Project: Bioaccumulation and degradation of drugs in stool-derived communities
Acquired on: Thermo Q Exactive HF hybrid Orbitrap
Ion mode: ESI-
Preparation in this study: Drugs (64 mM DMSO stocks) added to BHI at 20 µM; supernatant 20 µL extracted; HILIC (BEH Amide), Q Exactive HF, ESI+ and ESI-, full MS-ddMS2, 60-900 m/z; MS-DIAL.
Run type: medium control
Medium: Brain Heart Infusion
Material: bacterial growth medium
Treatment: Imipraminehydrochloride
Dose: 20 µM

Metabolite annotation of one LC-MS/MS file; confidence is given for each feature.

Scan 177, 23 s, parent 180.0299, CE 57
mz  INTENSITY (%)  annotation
55.063  14.8
109.028  78.8  C6H5O2-
153.018  100.0  C7H5O4-
180.029  16.4  C8H6NO4- precursor
What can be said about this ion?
Composition C8H6NO4-; not identified further. (p = 0.92)

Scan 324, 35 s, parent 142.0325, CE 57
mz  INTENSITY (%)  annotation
57.975  73.4  CNS-
73.011  73.4  C3H5S-
108.044  54.6  C6H6NO-
142.033  100.0  C6H8NOS- precursor
What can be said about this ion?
Composition C6H8NOS-; not identified further. (p = 0.94)

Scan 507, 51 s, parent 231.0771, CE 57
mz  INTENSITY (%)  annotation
74.024  9.9  C2H4NO2-
84.003  9.7
97.877  8.4
102.019  36.4  C3H4NO3-
116.050  27.2  C8H6N-
187.088  19.8  C11H11N2O-
210.017  9.0
231.078  100.0  C12H11N2O3- precursor
Annotation?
C12H11N2O3-; most likely C12H12N2O3 as [M-H]-. No structure assigned. (p = 0.93).
Structure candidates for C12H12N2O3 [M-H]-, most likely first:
- formyl (2S)-2-amino-3-(1H-indol-3-yl)propanoate, NC(Cc1c[nH]c2ccccc12)C(=O)OC=O, p=0.30
- 3-amino-4-(1H-indol-3-yl)-2-oxobutanoic acid, NC(Cc1c[nH]c2ccccc12)C(=O)C(=O)O, p=0.29
- O=CNC(Cc1c[nH]c2ccccc12)C(=O)O, p=0.05
- none of these, p=0.36

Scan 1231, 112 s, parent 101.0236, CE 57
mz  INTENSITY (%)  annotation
55.018  81.4  C3H3O-
57.034  100.0  C3H5O-
82.043  67.9
84.975  67.7
What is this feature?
Composition C4H5O3-; not identified further. (p = 0.92)

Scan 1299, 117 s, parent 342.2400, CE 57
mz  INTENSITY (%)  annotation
68.995  36.6
112.985  22.1
113.937  8.1
116.071  22.5  C5H10NO2-
122.144  6.9
124.037  7.0
129.104  8.4  C6H13N2O-
130.086  37.7  C6H12NO2-
185.165  11.6  C10H21N2O-
192.793  6.8
211.145  8.7  C11H19N2O2-
270.903  8.5
313.705  6.8
342.239  100.0  C17H32N3O4- precursor
What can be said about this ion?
Composition C17H32N3O4-; not identified further. (p = 0.91)

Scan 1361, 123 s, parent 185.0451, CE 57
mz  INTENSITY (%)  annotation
55.018  23.1  C3H3O-
59.013  29.6  C2H3O2-
69.034  9.2  C4H5O-
71.013  7.5  C3H3O2-
73.028  15.2  C3H5O2-
83.013  14.4  C4H3O2-
85.029  42.3  C4H5O2-
87.008  14.1  C3H3O3-
99.044  43.8  C5H7O2-
111.008  61.7  C5H3O3-
113.024  26.3  C5H5O3-
123.044  11.8  C7H7O2-
125.024  56.0  C6H5O3-
141.018  8.3  C6H5O4-
143.035  12.3  C6H7O4-
167.035  36.6  C8H7O4-
170.871  5.1
185.045  100.0  C8H9O5- precursor
Best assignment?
Level 4: C8H9O5-.

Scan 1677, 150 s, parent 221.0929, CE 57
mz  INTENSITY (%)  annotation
73.040  42.7  C2H5N2O-
74.024  12.4  C2H4NO2-
85.040  24.1  C3H5N2O-
137.865  8.4
147.045  11.9  C9H7O2-
221.093  100.0  C11H13N2O3- precursor
What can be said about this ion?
Composition C11H13N2O3-; not identified further. (p = 1.00)
